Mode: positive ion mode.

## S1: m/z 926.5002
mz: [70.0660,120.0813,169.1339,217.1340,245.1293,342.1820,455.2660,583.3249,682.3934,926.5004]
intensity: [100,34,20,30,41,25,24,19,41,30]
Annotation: Likely formula C45H67N9O12 ([M+H]+, ion C45H68N9O12+). Retention 543 s.
Assigned peaks: 70.0660 C4H8N+ | 120.0813 C8H10N+ | 169.1339 C9H17N2O+ | 217.1340 C13H17N2O+ | 245.1293 C14H17N2O2+ | 342.1820 C19H24N3O3+ | 926.5004 C45H68N9O12+ (precursor)

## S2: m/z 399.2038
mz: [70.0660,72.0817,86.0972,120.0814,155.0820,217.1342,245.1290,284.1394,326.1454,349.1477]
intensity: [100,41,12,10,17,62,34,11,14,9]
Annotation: Likely formula C21H26N4O4 ([M+H]+, ion C21H27N4O4+). Retention 540 s.
Assigned peaks: 70.0660 C4H8N+ | 72.0817 C4H10N+ | 86.0972 C5H12N+ | 120.0814 C8H10N+ | 155.0820 C7H11N2O2+ | 217.1342 C13H17N2O+ (C8H10N2O3 lost) | 245.1290 C14H17N2O2+ (C7H10N2O2 lost) | 284.1394 C16H18N3O2+ (C5H9NO2 lost)

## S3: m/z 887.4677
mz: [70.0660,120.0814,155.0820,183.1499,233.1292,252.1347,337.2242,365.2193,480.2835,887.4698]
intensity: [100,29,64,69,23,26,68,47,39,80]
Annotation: Likely formula C46H62N8O10 ([M+H]+, ion C46H63N8O10+). Retention 599 s.
Assigned peaks: 70.0660 C4H8N+ | 120.0814 C8H10N+ | 155.0820 C7H11N2O2+ | 183.1499 C10H19N2O+ | 233.1292 C13H17N2O2+ | 252.1347 C12H18N3O3+ | 887.4698 C46H63N8O10+ (precursor)
Chance of each structure for C46H62N8O10 [M+H]+: CCC(C)C(NC(=O)C1CCCN1C(=O)CNC(=O)C1CCCN1C(=O)C(Cc1ccccc1)NC(=O)C1CCCN1C(=O)C(N)Cc1ccc(O)cc1)C(=O)N1CCCC1C(=O)O 0.49 | CC(C)CC(NC(=O)C1CCCN1C(=O)CNC(=O)C1CCCN1C(=O)C(Cc1ccccc1)NC(=O)C1CCCN1C(=O)C(N)Cc1ccc(O)cc1)C(=O)N1CCCC1C(=O)O (in silico) 0.04 | other 0.47

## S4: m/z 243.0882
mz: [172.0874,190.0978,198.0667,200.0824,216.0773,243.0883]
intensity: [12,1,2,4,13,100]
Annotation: C12H10N4O2, seen as [M+H]+. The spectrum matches lumichrome, Cc1cc2nc3[nH]c(=O)[nH]c(=O)c3nc2cc1C (MSI level 2). Retention 569 s.
Assigned peaks: 172.0874 C10H10N3+ (C2HNO2 lost) | 198.0667 C11H8N3O+ (CH3NO lost) | 200.0824 C11H10N3O+ (HNCO lost) | 216.0773 C11H10N3O2+ (HCN lost) | 243.0883 C12H11N4O2+ (precursor)

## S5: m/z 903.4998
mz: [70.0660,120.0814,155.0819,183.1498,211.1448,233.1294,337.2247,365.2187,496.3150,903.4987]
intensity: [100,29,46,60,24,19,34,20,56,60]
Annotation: Likely formula C47H66N8O10 ([M+H]+, ion C47H67N8O10+). Class: Carboxylic acids and derivatives. Retention 661 s.
Assigned peaks: 70.0660 C4H8N+ | 120.0814 C8H10N+ | 155.0819 C7H11N2O2+ | 183.1498 C10H19N2O+ | 211.1448 C11H19N2O2+ | 233.1294 C13H17N2O2+ | 337.2247 C17H29N4O3+ | 903.4987 C47H67N8O10+ (precursor)
Chance of each structure for C47H66N8O10 [M+H]+: CCC(C)C(NC(=O)C1CCCN1C(=O)CNC(=O)C1CCCN1C(=O)C(Cc1ccccc1)NC(=O)C1CCCN1C(=O)C(N)Cc1ccc(O)cc1)C(=O)NC(CC(C)C)C(=O)O (in silico) 0.09 | CC(C)CC(NC(=O)C(CC(C)C)NC(=O)C1CCCN1C(=O)CNC(=O)C1CCCN1C(=O)C(Cc1ccccc1)NC(=O)C1CCCN1C(=O)C(N)Cc1ccc(O)cc1)C(=O)O (in silico) 0.04 | other 0.87

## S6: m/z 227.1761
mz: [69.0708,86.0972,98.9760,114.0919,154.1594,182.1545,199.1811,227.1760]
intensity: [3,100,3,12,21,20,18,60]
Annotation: The ion is C12H23N2O2+. Retention 616 s.
Assigned peaks: 86.0972 C5H12N+ (C7H11NO2 lost) | 114.0919 C6H12NO+ (C6H11NO lost) | 154.1594 C10H20N+ (C2H3NO2 lost) | 182.1545 C11H20NO+ (CH3NO lost) | 199.1811 C11H23N2O+ (CO lost) | 227.1760 C12H23N2O2+ (precursor)

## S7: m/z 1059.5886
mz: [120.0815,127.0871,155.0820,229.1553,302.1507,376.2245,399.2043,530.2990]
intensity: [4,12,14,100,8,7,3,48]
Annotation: The ion is C54H79N10O12+. Retention 554 s.
Assigned peaks: 120.0815 C8H10N+ | 127.0871 C6H11N2O+ | 155.0820 C7H11N2O2+ | 229.1553 C11H21N2O3+ | 302.1507 C16H20N3O3+ | 376.2245 C20H30N3O4+
Chance of each structure for C27H39N5O6 [2M+H]+: CCC(C)C(NC(=O)C1CCCN1C(=O)C(Cc1ccccc1)NC(=O)C1CCCN1C(=O)CN)C(=O)O 0.30 | CC(C)CC(NC(=O)C1CCCN1C(=O)C(Cc1ccccc1)NC(=O)C1CCCN1C(=O)CN)C(=O)O 0.21 | other 0.49

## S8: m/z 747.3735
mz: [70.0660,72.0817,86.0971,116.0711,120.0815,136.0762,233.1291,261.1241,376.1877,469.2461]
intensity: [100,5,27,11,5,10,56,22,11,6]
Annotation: Likely formula C39H50N6O9 ([M+H]+, ion C39H51N6O9+). Retention 662 s.
Assigned peaks: 70.0660 C4H8N+ | 72.0817 C4H10N+ | 86.0971 C5H12N+ | 116.0711 C5H10NO2+ | 120.0815 C8H10N+ | 136.0762 C8H10NO+ | 233.1291 C13H17N2O2+ | 261.1241 C14H17N2O3+ | 376.1877 C19H26N3O5+
Chance of each structure for C39H50N6O9 [M+H]+: CC(C)CC(NC(=O)C(Cc1ccccc1)NC(=O)C1CCC(=O)N1)C(=O)N1CCCC1C(=O)NC(Cc1ccc(O)cc1)C(=O)N1CCCC1C(=O)O (in silico) 0.10 | other 0.90

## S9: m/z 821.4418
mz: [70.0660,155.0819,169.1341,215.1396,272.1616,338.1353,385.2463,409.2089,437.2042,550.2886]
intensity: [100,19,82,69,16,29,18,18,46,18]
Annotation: Likely formula C38H60N8O12 ([M+H]+, ion C38H61N8O12+). Retention 570 s.
Assigned peaks: 70.0660 C4H8N+ | 155.0819 C7H11N2O2+ | 169.1341 C9H17N2O+ | 215.1396 C10H19N2O3+ | 272.1616 C12H22N3O4+ | 338.1353 C15H20N3O6+
Chance of each structure for C38H60N8O12 [M+H]+: CC(C)CC(NC(=O)C(NC(=O)C1CCCN1C(=O)C(CCC(=O)O)NC(=O)C1CCC(=O)N1)C(C)C)C(=O)NCC(=O)N1CCCC1C(=O)NC(C(=O)O)C(C)C (in silico) 0.19 | other 0.81

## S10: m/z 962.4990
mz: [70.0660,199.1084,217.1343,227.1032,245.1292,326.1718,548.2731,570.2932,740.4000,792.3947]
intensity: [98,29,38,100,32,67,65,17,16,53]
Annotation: Likely formula C48H67N9O12 ([M+H]+, ion C48H68N9O12+). Retention 644 s.
Assigned peaks: 70.0660 C4H8N+ | 199.1084 C9H15N2O3+ | 217.1343 C13H17N2O+ | 227.1032 C10H15N2O4+ | 245.1292 C14H17N2O2+ | 326.1718 C15H24N3O5+ | 740.4000 C37H54N7O9+ | 792.3947 C40H54N7O10+ (C8H14N2O2 lost)

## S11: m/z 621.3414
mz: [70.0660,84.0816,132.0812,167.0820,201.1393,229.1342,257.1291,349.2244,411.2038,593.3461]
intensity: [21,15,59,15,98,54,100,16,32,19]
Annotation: Likely formula C33H44N6O6 ([M+H]+, ion C33H45N6O6+). Class: Carboxylic acids and derivatives. Retention 590 s.
Assigned peaks: 70.0660 C4H8N+ | 84.0816 C5H10N+ | 132.0812 C9H10N+ | 167.0820 C8H11N2O2+ | 201.1393 C13H17N2+ | 229.1342 C14H17N2O+ | 257.1291 C15H17N2O2+ | 349.2244 C18H29N4O3+ | 411.2038 C22H27N4O4+ | 593.3461 C32H45N6O5+ (CO lost)

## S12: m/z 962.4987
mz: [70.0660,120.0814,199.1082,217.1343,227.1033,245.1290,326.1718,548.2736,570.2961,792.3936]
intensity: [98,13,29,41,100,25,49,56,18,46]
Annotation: Likely formula C48H67N9O12 ([M+H]+, ion C48H68N9O12+). Class: Carboxylic acids and derivatives. Retention 624 s.
Assigned peaks: 70.0660 C4H8N+ | 120.0814 C8H10N+ | 199.1082 C9H15N2O3+ | 217.1343 C13H17N2O+ | 227.1033 C10H15N2O4+ | 245.1290 C14H17N2O2+ | 326.1718 C15H24N3O5+

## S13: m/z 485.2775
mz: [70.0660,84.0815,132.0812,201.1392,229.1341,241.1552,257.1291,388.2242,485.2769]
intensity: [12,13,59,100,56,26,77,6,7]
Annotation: Likely formula C26H36N4O5 ([M+H]+, ion C26H37N4O5+). Retention 634 s.
Assigned peaks: 70.0660 C4H8N+ | 84.0815 C5H10N+ | 132.0812 C9H10N+ | 201.1392 C13H17N2+ | 229.1341 C14H17N2O+ | 241.1552 C12H21N2O3+ | 257.1291 C15H17N2O2+ | 388.2242 C21H30N3O4+ (C5H7NO lost) | 485.2769 C26H37N4O5+ (precursor)

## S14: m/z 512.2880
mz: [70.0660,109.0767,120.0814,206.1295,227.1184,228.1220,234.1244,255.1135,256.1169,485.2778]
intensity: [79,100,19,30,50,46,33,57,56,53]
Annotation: The ion is C27H38N5O5+. Another ion of the same compound would help confirm this. Retention 695 s.
Assigned peaks: 70.0660 C4H8N+ | 109.0767 C6H9N2+ | 120.0814 C8H10N+ | 206.1295 C11H16N3O+ | 227.1184 C14H15N2O+ | 228.1220 C9H16N4O3+• | 234.1244 C12H16N3O2+ | 255.1135 C15H15N2O2+ | 256.1169 C10H16N4O4+• | 485.2778 C26H37N4O5+ (HCN lost)

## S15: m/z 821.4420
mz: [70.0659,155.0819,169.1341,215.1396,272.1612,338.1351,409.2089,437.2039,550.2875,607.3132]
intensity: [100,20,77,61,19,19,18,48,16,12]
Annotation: Likely formula C38H60N8O12 ([M+H]+, ion C38H61N8O12+). Retention 549 s.
Assigned peaks: 70.0659 C4H8N+ | 155.0819 C7H11N2O2+ | 169.1341 C9H17N2O+ | 215.1396 C10H19N2O3+ | 272.1612 C12H22N3O4+ | 338.1351 C15H20N3O6+ | 607.3132 C32H47O11+
Chance of each structure for C38H60N8O12 [M+H]+: CC(C)CC(NC(=O)C(NC(=O)C1CCCN1C(=O)C(CCC(=O)O)NC(=O)C1CCC(=O)N1)C(C)C)C(=O)NCC(=O)N1CCCC1C(=O)NC(C(=O)O)C(C)C (in silico) 0.19 | other 0.81

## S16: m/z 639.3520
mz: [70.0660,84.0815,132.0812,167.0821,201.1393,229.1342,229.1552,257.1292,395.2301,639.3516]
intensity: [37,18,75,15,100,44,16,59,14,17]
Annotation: Likely formula C33H46N6O7 ([M+H]+, ion C33H47N6O7+). Retention 617 s.
Assigned peaks: 70.0660 C4H8N+ | 84.0815 C5H10N+ | 132.0812 C9H10N+ | 167.0821 C8H11N2O2+ | 201.1393 C13H17N2+ | 229.1342 C14H17N2O+ | 229.1552 C11H21N2O3+ | 257.1292 C15H17N2O2+ | 395.2301 C19H31N4O5+ | 639.3516 C33H47N6O7+ (precursor)

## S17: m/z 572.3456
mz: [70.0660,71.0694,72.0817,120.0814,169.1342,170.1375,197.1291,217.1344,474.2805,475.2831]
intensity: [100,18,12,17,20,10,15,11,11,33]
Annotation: Likely formula C30H45N5O6 ([M+H]+, ion C30H46N5O6+). Retention 567 s.
Assigned peaks: 70.0660 C4H8N+ | 72.0817 C4H10N+ | 120.0814 C8H10N+ | 169.1342 C9H17N2O+ | 197.1291 C10H17N2O2+ | 217.1344 C13H17N2O+ | 475.2831 C26H39N2O6+ (C4H7N3 lost)
Chance of each structure for C30H45N5O6 [M+H]+: CC(C)CC(NC(=O)C(Cc1ccccc1)NC(=O)C1CCCN1C(=O)C1CCCN1C(=O)C(N)C(C)C)C(=O)O 0.60 | other 0.40

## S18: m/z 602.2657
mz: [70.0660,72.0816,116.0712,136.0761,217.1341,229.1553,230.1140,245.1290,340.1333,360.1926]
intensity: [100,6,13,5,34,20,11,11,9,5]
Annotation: Likely formula C29H39N5O7S ([M+H]+, ion C29H40N5O7S+). Retention 607 s.
Assigned peaks: 70.0660 C4H8N+ | 72.0816 C4H10N+ | 116.0712 C5H10NO2+ | 136.0761 C8H10NO+ | 217.1341 C13H17N2O+ | 229.1553 C11H21N2O3+ | 230.1140 C9H16N3O4+ | 245.1290 C14H17N2O2+ | 340.1333 C15H22N3O4S+
Chance of each structure for C29H39N5O7S [M+H]+: CSCCC(NC(=O)C1CCC(=O)N1)C(=O)N1CCCC1C(=O)NC(Cc1ccccc1)C(=O)N1CCCC1C(=O)O (in silico) 0.21 | other 0.79

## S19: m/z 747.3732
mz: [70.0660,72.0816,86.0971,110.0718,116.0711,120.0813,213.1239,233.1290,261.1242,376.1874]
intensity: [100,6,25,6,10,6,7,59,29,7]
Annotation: Likely formula C39H50N6O9 ([M+H]+, ion C39H51N6O9+). Class: Polypeptides. Retention 641 s.
Assigned peaks: 70.0660 C4H8N+ | 72.0816 C4H10N+ | 86.0971 C5H12N+ | 110.0718 C5H8N3+ | 116.0711 C5H10NO2+ | 120.0813 C8H10N+ | 213.1239 C10H17N2O3+ | 233.1290 C13H17N2O2+ | 261.1242 C14H17N2O3+ | 376.1874 C19H26N3O5+
Chance of each structure for C39H50N6O9 [M+H]+: CC(C)CC(NC(=O)C(Cc1ccccc1)NC(=O)C1CCC(=O)N1)C(=O)N1CCCC1C(=O)NC(Cc1ccc(O)cc1)C(=O)N1CCCC1C(=O)O (in silico) 0.10 | other 0.90

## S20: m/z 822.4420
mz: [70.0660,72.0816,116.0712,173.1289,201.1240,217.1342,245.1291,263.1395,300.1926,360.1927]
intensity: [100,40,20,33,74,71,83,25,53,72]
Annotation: Likely formula C42H59N7O10 ([M+H]+, ion C42H60N7O10+). Retention 654 s.
Assigned peaks: 70.0660 C4H8N+ | 72.0816 C4H10N+ | 116.0712 C5H10NO2+ | 173.1289 C8H17N2O2+ | 201.1240 C9H17N2O3+ | 217.1342 C13H17N2O+ | 245.1291 C14H17N2O2+ | 263.1395 C14H19N2O3+ | 300.1926 C14H26N3O4+ | 360.1927 C19H26N3O4+
Chance of each structure for C42H59N7O10 [M+H]+: CC(C)CC(NC(=O)C(N)CO)C(=O)NC(C(=O)NC(Cc1ccc(O)cc1)C(=O)N1CCCC1C(=O)NC(Cc1ccccc1)C(=O)N1CCCC1C(=O)O)C(C)C (in silico) 0.07 | CCC(C)C(NC(=O)C(N)CO)C(=O)NC(C(=O)NC(Cc1ccc(O)cc1)C(=O)N1CCCC1C(=O)NC(Cc1ccccc1)C(=O)N1CCCC1C(=O)O)C(C)C (in silico) 0.03 | other 0.90

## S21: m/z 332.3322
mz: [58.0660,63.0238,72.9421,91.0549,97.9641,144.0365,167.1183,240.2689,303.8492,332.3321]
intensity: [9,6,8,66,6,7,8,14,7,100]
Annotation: Benzyl-dimethyl-tetradecylammonium, CCCCCCCCCCCCCC[N+](C)(C)Cc1ccccc1 or a close isomer (C23H42N, [M]+). Retention 674 s.
Assigned peaks: 58.0660 C3H8N+ | 63.0238 C5H3+ | 91.0549 C7H7+ | 240.2689 C16H34N+ (C7H8 lost) | 332.3321 C23H42N+ (precursor)
Chance of each structure for C23H42N [M]+: Benzyl-dimethyl-tetradecylammonium, CCCCCCCCCCCCCC[N+](C)(C)Cc1ccccc1 0.92 | other 0.08

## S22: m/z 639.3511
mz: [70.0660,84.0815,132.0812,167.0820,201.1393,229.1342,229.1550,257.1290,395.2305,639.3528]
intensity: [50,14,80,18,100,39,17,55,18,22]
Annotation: Likely formula C33H46N6O7 ([M+H]+, ion C33H47N6O7+). Retention 595 s.
Assigned peaks: 70.0660 C4H8N+ | 84.0815 C5H10N+ | 132.0812 C9H10N+ | 167.0820 C8H11N2O2+ | 201.1393 C13H17N2+ | 229.1342 C14H17N2O+ | 229.1550 C11H21N2O3+ | 257.1290 C15H17N2O2+ | 395.2305 C19H31N4O5+ | 639.3528 C33H47N6O7+ (precursor)

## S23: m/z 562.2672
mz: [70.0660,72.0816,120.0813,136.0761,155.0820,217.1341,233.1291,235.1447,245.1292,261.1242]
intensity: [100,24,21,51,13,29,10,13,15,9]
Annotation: Likely formula C30H35N5O6 ([M+H]+, ion C30H36N5O6+). Retention 581 s.
Assigned peaks: 70.0660 C4H8N+ | 72.0816 C4H10N+ | 120.0813 C8H10N+ | 136.0761 C8H10NO+ | 155.0820 C7H11N2O2+ | 217.1341 C13H17N2O+ | 233.1291 C13H17N2O2+ | 235.1447 C13H19N2O2+ | 245.1292 C14H17N2O2+ | 261.1242 C14H17N2O3+

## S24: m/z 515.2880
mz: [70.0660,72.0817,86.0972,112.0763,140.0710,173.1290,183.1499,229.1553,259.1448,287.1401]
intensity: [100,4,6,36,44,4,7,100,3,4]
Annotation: Likely formula C27H38N4O6 ([M+H]+, ion C27H39N4O6+). Retention 555 s.
Assigned peaks: 70.0660 C4H8N+ | 72.0817 C4H10N+ | 86.0972 C5H12N+ | 112.0763 C6H10NO+ | 140.0710 C7H10NO2+ | 183.1499 C10H19N2O+ | 229.1553 C11H21N2O3+

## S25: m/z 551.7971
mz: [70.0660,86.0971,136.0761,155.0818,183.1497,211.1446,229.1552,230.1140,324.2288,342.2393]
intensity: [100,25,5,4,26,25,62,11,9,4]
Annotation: Unknown. Retention 604 s.

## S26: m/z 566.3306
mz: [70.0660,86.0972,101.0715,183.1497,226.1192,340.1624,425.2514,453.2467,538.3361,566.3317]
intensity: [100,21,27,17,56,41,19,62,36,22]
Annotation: Likely formula C26H43N7O7 ([M+H]+, ion C26H44N7O7+). Class: Carboxylic acids and derivatives. Retention 576 s.
Assigned peaks: 70.0660 C4H8N+ | 86.0972 C5H12N+ | 101.0715 C4H9N2O+ | 183.1497 C10H19N2O+ | 226.1192 C10H16N3O3+ | 340.1624 C14H22N5O5+ | 425.2514 C19H33N6O5+ (C7H11NO2 lost) | 453.2467 C20H33N6O6+ (C6H11NO lost) | 538.3361 C25H44N7O6+ (CO lost) | 566.3317 C26H44N7O7+ (precursor)

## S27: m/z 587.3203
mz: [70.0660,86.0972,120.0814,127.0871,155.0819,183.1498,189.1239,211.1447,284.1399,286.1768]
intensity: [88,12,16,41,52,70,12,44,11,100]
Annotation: Likely formula C29H42N6O7 ([M+H]+, ion C29H43N6O7+). Retention 540 s.
Assigned peaks: 70.0660 C4H8N+ | 86.0972 C5H12N+ | 120.0814 C8H10N+ | 127.0871 C6H11N2O+ | 155.0819 C7H11N2O2+ | 183.1498 C10H19N2O+ | 189.1239 C8H17N2O3+ | 211.1447 C11H19N2O2+ | 284.1399 C16H18N3O2+ | 286.1768 C13H24N3O4+
Chance of each structure for C29H42N6O7 [M+H]+: CC(C)CC(NC(=O)C1CCCN1C(=O)C(Cc1ccccc1)NC(=O)C1CCCN1C(=O)CN)C(=O)NCC(=O)O (in silico) 0.18 | other 0.82

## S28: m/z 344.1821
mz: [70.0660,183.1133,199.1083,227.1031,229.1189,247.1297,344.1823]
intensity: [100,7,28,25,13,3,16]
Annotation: Likely formula C15H25N3O6 ([M+H]+, ion C15H26N3O6+). Retention 577 s.
Assigned peaks: 70.0660 C4H8N+ | 183.1133 C9H15N2O2+ (C6H11NO4 lost) | 199.1083 C9H15N2O3+ (C6H11NO3 lost) | 227.1031 C10H15N2O4+ (C5H11NO2 lost) | 229.1189 C10H17N2O4+ (C5H9NO2 lost) | 344.1823 C15H26N3O6+ (precursor)
Chance of each structure for C15H25N3O6 [M+H]+: Pro-Glu-Val, CC(C)C(NC(=O)C(CCC(=O)O)NC(=O)C1CCCN1)C(=O)O 0.59 | other 0.41

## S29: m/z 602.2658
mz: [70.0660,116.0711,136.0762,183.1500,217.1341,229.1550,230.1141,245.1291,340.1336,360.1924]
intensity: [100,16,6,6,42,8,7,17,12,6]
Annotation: Likely formula C29H39N5O7S ([M+H]+, ion C29H40N5O7S+). Class: Polypeptides. Retention 586 s.
Assigned peaks: 70.0660 C4H8N+ | 116.0711 C5H10NO2+ | 136.0762 C8H10NO+ | 183.1500 C10H19N2O+ | 217.1341 C13H17N2O+ | 229.1550 C11H21N2O3+ | 230.1141 C9H16N3O4+ | 245.1291 C14H17N2O2+ | 340.1336 C15H22N3O4S+
Chance of each structure for C29H39N5O7S [M+H]+: CSCCC(NC(=O)C1CCC(=O)N1)C(=O)N1CCCC1C(=O)NC(Cc1ccccc1)C(=O)N1CCCC1C(=O)O (in silico) 0.21 | other 0.79

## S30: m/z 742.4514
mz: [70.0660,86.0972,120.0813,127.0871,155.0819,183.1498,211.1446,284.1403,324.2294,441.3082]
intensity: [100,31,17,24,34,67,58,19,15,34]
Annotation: Likely formula C38H59N7O8 ([M+H]+, ion C38H60N7O8+). Retention 666 s.
Assigned peaks: 70.0660 C4H8N+ | 86.0972 C5H12N+ | 120.0813 C8H10N+ | 127.0871 C6H11N2O+ | 155.0819 C7H11N2O2+ | 183.1498 C10H19N2O+ | 211.1446 C11H19N2O2+ | 284.1403 C16H18N3O2+ | 324.2294 C17H30N3O3+ | 441.3082 C22H41N4O5+
Chance of each structure for C38H59N7O8 [M+H]+: CCC(C)C(NC(=O)C(NC(=O)C1CCCN1C(=O)C(Cc1ccccc1)NC(=O)C1CCCN1C(=O)CN)C(C)CC)C(=O)NC(C(=O)O)C(C)C 0.48 | CCC(C)C(NC(=O)C1CCCN1C(=O)C(Cc1ccccc1)NC(=O)C1CCCN1C(=O)CN)C(=O)NC(CC(C)C)C(=O)NC(C(=O)O)C(C)C 0.12 | other 0.40

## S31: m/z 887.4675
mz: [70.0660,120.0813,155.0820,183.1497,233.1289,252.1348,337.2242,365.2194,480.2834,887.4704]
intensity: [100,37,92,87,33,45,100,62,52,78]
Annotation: Likely formula C46H62N8O10 ([M+H]+, ion C46H63N8O10+). Class: Carboxylic acids and derivatives. Retention 578 s.
Assigned peaks: 70.0660 C4H8N+ | 120.0813 C8H10N+ | 155.0820 C7H11N2O2+ | 183.1497 C10H19N2O+ | 233.1289 C13H17N2O2+ | 252.1348 C12H18N3O3+ | 887.4704 C46H63N8O10+ (precursor)
Chance of each structure for C46H62N8O10 [M+H]+: CCC(C)C(NC(=O)C1CCCN1C(=O)CNC(=O)C1CCCN1C(=O)C(Cc1ccccc1)NC(=O)C1CCCN1C(=O)C(N)Cc1ccc(O)cc1)C(=O)N1CCCC1C(=O)O 0.49 | CC(C)CC(NC(=O)C1CCCN1C(=O)CNC(=O)C1CCCN1C(=O)C(Cc1ccccc1)NC(=O)C1CCCN1C(=O)C(N)Cc1ccc(O)cc1)C(=O)N1CCCC1C(=O)O (in silico) 0.04 | other 0.47

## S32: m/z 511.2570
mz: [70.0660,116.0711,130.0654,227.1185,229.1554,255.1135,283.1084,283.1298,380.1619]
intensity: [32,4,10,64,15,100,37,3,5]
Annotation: Likely formula C27H34N4O6 ([M+H]+, ion C27H35N4O6+). Retention 679 s.
Assigned peaks: 70.0660 C4H8N+ | 130.0654 C9H8N+ | 227.1185 C14H15N2O+ | 229.1554 C11H21N2O3+ | 255.1135 C15H15N2O2+ | 283.1084 C16H15N2O3+ | 380.1619 C21H22N3O4+ (C6H13NO2 lost)

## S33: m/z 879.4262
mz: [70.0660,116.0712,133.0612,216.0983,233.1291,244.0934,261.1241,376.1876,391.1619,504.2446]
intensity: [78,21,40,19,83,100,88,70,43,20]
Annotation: Likely formula C43H58N8O12 ([M+H]+, ion C43H59N8O12+). Retention 615 s.
Assigned peaks: 70.0660 C4H8N+ | 116.0712 C5H10NO2+ | 133.0612 C4H9N2O3+ | 216.0983 C8H14N3O4+ | 233.1291 C13H17N2O2+ | 244.0934 C9H14N3O5+ | 261.1241 C14H17N2O3+ | 376.1876 C19H26N3O5+

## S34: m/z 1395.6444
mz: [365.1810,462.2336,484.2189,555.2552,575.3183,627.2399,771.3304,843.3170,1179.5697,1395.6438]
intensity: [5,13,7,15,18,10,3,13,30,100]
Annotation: No confident match or formula. Retention 642 s.

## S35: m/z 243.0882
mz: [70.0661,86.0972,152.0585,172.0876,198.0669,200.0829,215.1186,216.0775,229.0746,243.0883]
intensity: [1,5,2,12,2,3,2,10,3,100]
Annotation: C12H10N4O2, seen as [M+H]+; assigned to lumichrome, Cc1cc2nc3[nH]c(=O)[nH]c(=O)c3nc2cc1C. Retention 589 s.
Assigned peaks: 152.0585 C7H8N2O2+• | 172.0876 C10H10N3+ (C2HNO2 lost) | 198.0669 C11H8N3O+ (CH3NO lost) | 200.0829 C11H10N3O+ (HNCO lost) | 216.0775 C11H10N3O2+ (HCN lost) | 243.0883 C12H11N4O2+ (precursor)
Chance of each structure for C12H10N4O2 [M+H]+: lumichrome, Cc1cc2nc3[nH]c(=O)[nH]c(=O)c3nc2cc1C 0.91 | other 0.09

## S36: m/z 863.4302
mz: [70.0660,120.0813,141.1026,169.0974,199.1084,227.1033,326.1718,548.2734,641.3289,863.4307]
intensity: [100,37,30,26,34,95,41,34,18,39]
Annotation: Likely formula C43H58N8O11 ([M+H]+, ion C43H59N8O11+). Retention 578 s.
Assigned peaks: 70.0660 C4H8N+ | 120.0813 C8H10N+ | 141.1026 C7H13N2O+ | 169.0974 C8H13N2O2+ | 199.1084 C9H15N2O3+ | 227.1033 C10H15N2O4+ | 326.1718 C15H24N3O5+ | 548.2734 C26H38N5O8+ | 863.4307 C43H59N8O11+ (precursor)

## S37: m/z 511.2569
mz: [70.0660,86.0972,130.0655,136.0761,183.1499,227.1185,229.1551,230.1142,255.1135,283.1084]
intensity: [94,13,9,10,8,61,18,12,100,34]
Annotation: Likely formula C27H34N4O6 ([M+H]+, ion C27H35N4O6+). Retention 659 s.
Assigned peaks: 70.0660 C4H8N+ | 86.0972 C5H12N+ | 130.0655 C9H8N+ | 136.0761 C8H10NO+ | 183.1499 C10H19N2O+ | 227.1185 C14H15N2O+ | 229.1551 C11H21N2O3+ | 230.1142 C9H16N3O4+ | 255.1135 C15H15N2O2+ | 283.1084 C16H15N2O3+

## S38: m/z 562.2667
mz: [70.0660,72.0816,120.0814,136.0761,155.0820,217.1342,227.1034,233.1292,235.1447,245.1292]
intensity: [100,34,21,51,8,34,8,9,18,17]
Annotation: Likely formula C30H35N5O6 ([M+H]+, ion C30H36N5O6+). Retention 603 s.
Assigned peaks: 70.0660 C4H8N+ | 72.0816 C4H10N+ | 120.0814 C8H10N+ | 136.0761 C8H10NO+ | 155.0820 C7H11N2O2+ | 217.1342 C13H17N2O+ | 227.1034 C10H15N2O4+ | 233.1292 C13H17N2O2+ | 235.1447 C13H19N2O2+ | 245.1292 C14H17N2O2+

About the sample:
Species: Pseudomonas putida
Mass spectrometer: Q Exactive
Preparation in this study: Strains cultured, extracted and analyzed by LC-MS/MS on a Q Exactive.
Strain: PC2
Data set: Tiny Earth JGI strains Batch 1
Repository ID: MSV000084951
